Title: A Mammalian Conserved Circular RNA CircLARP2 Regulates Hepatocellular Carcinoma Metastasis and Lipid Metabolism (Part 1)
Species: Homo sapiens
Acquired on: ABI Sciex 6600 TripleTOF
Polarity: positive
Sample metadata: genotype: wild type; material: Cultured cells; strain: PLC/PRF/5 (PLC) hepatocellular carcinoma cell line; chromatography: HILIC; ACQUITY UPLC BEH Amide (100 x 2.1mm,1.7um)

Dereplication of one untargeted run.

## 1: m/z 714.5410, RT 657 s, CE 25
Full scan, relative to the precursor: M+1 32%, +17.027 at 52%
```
81.070  5% C6H9+
83.086  4% C6H11+
95.086  6% C7H11+
97.101  4%
109.101  3%
121.101  4%
135.117  4%
292.299  5% C20H38N+
311.258  9% C19H35O3+
325.273  100% C20H37O3+
337.273  18% C21H37O3+
339.289  18% C21H39O3+
376.260  5%
378.277  5% C19H41NO4P+
390.276  23% C24H38O4+•
```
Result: Ion formula C40H77NO7P+; adduct and structure open. Likely class: Glycerophospholipids. Confidence 0.99.

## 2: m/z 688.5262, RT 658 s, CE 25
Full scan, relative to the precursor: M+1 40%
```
81.070  5% C6H9+
83.086  4% C6H11+
95.086  6% C7H11+
97.101  4% C7H13+
109.101  3%
121.101  5% C9H13+
135.117  5% C10H15+
266.284  6% C18H36N+
299.257  4% C18H35O3+
311.257  29% C19H35O3+
313.273  4%
325.273  100% C20H37O3+
339.289  18% C21H39O3+
350.244  4%
364.260  23% C18H39NO4P+
378.276  6% C19H41NO4P+
```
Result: Ion C38H75NO7P+, likely [M+H]+ of C38H74NO7P; structure open. Likely class: Glycerophospholipids. Confidence 0.99.

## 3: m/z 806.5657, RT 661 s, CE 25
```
86.097  4%
184.073  100% C5H15NO4P+
665.549  20%
```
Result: Ion formula C46H81NO8P+; adduct and structure open. Likely class: Glycerophospholipids. Confidence 0.99.

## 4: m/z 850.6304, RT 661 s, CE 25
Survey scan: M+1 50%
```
86.097  4%
184.073  100% C5H15NO4P+
850.631  6% precursor
```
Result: Ion formula C49H89NO8P+; adduct and structure open. Likely class: Glycerophospholipids. Confidence 0.93.

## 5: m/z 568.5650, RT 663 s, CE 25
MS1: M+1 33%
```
283.263  9% C18H35O2+
284.294  12% C18H38NO+
302.305  1% C18H40NO2+
311.294  10% C20H39O2+
312.325  12% C20H42NO+
568.565  100% precursor
```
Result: Ion formula C36H74NO3+; adduct and structure open. Likely class: Fatty Acyls. Confidence 0.99.
